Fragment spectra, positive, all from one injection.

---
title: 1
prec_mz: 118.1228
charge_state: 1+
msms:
- [44.050, 999, "C2H6N+ loss of C4H10O"]
- [45.034, 446, "C2H5O+ loss of C4H11N"]
- [46.065, 74, "C2H8N+ loss of C4H8O"]
- [58.065, 193, "C3H8N+ loss of C3H8O"]
- [59.073, 101]
- [72.081, 691, "C4H10N+ loss of C2H6O"]
- [74.097, 164, "C4H12N+ loss of C2H4O"]
- [100.112, 506, "C6H14N+ loss of H2O"]
- [118.123, 273, "C6H16NO+ (precursor)"]
[M+H]+ of N,N-Diethylethanolamine (C6H15NO); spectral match. CCN(CC)CCO. Belongs to Organonitrogen compounds.

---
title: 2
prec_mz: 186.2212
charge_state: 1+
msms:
- [41.039, 114]
- [57.070, 292, "C4H9+"]
- [74.096, 127, "C4H12N+"]
- [130.159, 528, "C8H20N+ loss of C4H8"]
- [186.221, 999, "C12H28N+ (precursor)"]
Level 2: Tributylamine | C12H27N | [M+H]+ | C(CC)CN(CCCC)CCCC Regioisomers cannot be ruled out by MS2.

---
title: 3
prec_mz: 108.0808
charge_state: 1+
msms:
- [41.039, 112, "C3H5+ loss of C4H5N"]
- [45.031, 18]
- [65.038, 104, "C5H5+ loss of C2H5N"]
- [66.047, 21]
- [67.055, 155, "C5H7+ loss of C2H3N"]
- [80.048, 24]
- [91.054, 19]
- [92.050, 139, "C6H6N+ loss of CH4"]
- [93.057, 37, "C6H7N+•"]
- [108.081, 999, "C7H10N+ (precursor)"]
Putatively 2,6-Dimethylpyridine (C7H9N, [M+H]+): Cc1cccc(C)n1.

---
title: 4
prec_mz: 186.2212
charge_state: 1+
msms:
- [41.038, 130]
- [44.050, 21]
- [57.070, 413, "C4H9+"]
- [74.096, 103, "C4H12N+"]
- [128.143, 81, "C8H18N+ loss of C4H10"]
- [130.158, 406, "C8H20N+ loss of C4H8"]
- [169.082, 18]
- [186.221, 999, "C12H28N+ (precursor)"]
Neutral formula C12H27N ([M+H]+); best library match Tributylamine, SMILES CCCCN(CCCC)CCCC.

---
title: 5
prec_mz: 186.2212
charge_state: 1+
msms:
- [41.039, 221]
- [57.070, 417, "C4H9+"]
- [74.097, 146, "C4H12N+"]
- [130.158, 526, "C8H20N+ loss of C4H8"]
- [186.221, 999, "C12H28N+ (precursor)"]
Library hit: Tributylamine; C12H27N; [M+H]+; CCCCN(CCCC)CCCC.

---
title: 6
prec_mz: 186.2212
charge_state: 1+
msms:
- [41.039, 167]
- [57.070, 498, "C4H9+"]
- [74.097, 213, "C4H12N+"]
- [130.159, 471, "C8H20N+ loss of C4H8"]
- [186.221, 999, "C12H28N+ (precursor)"]
[M+H]+ of Tributylamine (C12H27N); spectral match. C(CC)CN(CCCC)CCCC.

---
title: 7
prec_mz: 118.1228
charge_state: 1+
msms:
- [44.050, 999, "C2H6N+ loss of C4H10O"]
- [45.034, 500, "C2H5O+ loss of C4H11N"]
- [46.066, 87, "C2H8N+ loss of C4H8O"]
- [58.065, 213, "C3H8N+ loss of C3H8O"]
- [59.073, 196]
- [72.081, 888, "C4H10N+ loss of C2H6O"]
- [74.097, 378, "C4H12N+ loss of C2H4O"]
- [100.112, 521, "C6H14N+ loss of H2O"]
- [118.122, 319, "C6H16NO+ (precursor)"]
C6H15NO, seen as [M+H]+. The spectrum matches N,N-Diethylethanolamine, CCN(CC)CCO (MSI level 2). Belongs to Organonitrogen compounds.

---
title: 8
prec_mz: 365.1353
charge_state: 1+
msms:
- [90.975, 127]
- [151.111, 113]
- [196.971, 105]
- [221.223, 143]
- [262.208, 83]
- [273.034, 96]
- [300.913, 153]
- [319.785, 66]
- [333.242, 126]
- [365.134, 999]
Not annotated.

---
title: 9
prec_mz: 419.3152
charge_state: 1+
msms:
- [43.054, 122, "C3H7+"]
- [57.070, 999, "C4H9+"]
- [64.976, 60]
- [71.086, 985, "C5H11+"]
- [85.101, 587, "C6H13+"]
- [141.110, 59]
- [149.022, 791, "C8H5O3+"]
- [285.145, 126]
- [299.804, 62]
- [368.802, 74]
Level 2: Bis(3,5,5-trimethylhexyl) phthalate | C26H42O4 | [M+H]+ | CC(CCOC(=O)c1ccccc1C(=O)OCCC(C)CC(C)(C)C)CC(C)(C)C The isomer Diisononyl phthalate (CC(C)CCCCCCOC(=O)c1ccccc1C(=O)OCCCCCCC(C)C) fits about as well.

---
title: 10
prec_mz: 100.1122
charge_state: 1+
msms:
- [41.038, 78, "C3H5+ loss of C3H9N"]
- [44.050, 999, "C2H6N+ loss of C4H8"]
- [55.055, 663, "C4H7+ loss of C2H7N"]
- [56.942, 52]
- [58.029, 559]
- [69.033, 200]
- [71.930, 162]
- [72.081, 501, "C4H10N+ loss of C2H4"]
- [72.936, 281]
- [100.111, 375, "C6H14N+ (precursor)"]
Likely formula C6H13N ([M+H]+, ion C6H14N+). Confidence 0.97.
Ranked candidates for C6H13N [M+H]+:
CC1CCCCN1 (0.13)
Cyclohexylamine, NC1CCCCC1 (0.06)
2,5-dimethylpyrrolidine, CC1CCC(C)N1 (0.03)
something else (0.78)

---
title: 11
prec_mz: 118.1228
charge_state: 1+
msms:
- [44.050, 999, "C2H6N+ loss of C4H10O"]
- [45.034, 359, "C2H5O+ loss of C4H11N"]
- [46.065, 58, "C2H8N+ loss of C4H8O"]
- [58.065, 182, "C3H8N+ loss of C3H8O"]
- [59.073, 138]
- [70.065, 44, "C4H8N+ loss of C2H8O"]
- [72.081, 790, "C4H10N+ loss of C2H6O"]
- [74.097, 322, "C4H12N+ loss of C2H4O"]
- [100.112, 597, "C6H14N+ loss of H2O"]
- [118.122, 273, "C6H16NO+ (precursor)"]
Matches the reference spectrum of N,N-Diethylethanolamine. Formula C6H15NO, ion [M+H]+, structure CCN(CC)CCO.

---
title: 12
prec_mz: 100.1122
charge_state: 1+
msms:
- [41.039, 51, "C3H5+ loss of C3H9N"]
- [44.050, 999, "C2H6N+ loss of C4H8"]
- [55.055, 497, "C4H7+ loss of C2H7N"]
- [55.935, 53]
- [58.029, 479]
- [69.033, 132]
- [71.930, 65]
- [72.081, 393, "C4H10N+ loss of C2H4"]
- [83.085, 73, "C6H11+ loss of NH3"]
- [100.112, 267, "C6H14N+ (precursor)"]
Likely formula C6H13N ([M+H]+, ion C6H14N+). Confidence 0.97.
Ranked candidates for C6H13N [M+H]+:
CC1CCCCN1 (0.13)
Cyclohexylamine, NC1CCCCC1 (0.06)
2,5-dimethylpyrrolidine, CC1CCC(C)N1 (0.03)
something else (0.78)

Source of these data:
Species: Homo sapiens
MS platform: 6545 Q-TOF LC/MS
Dataset: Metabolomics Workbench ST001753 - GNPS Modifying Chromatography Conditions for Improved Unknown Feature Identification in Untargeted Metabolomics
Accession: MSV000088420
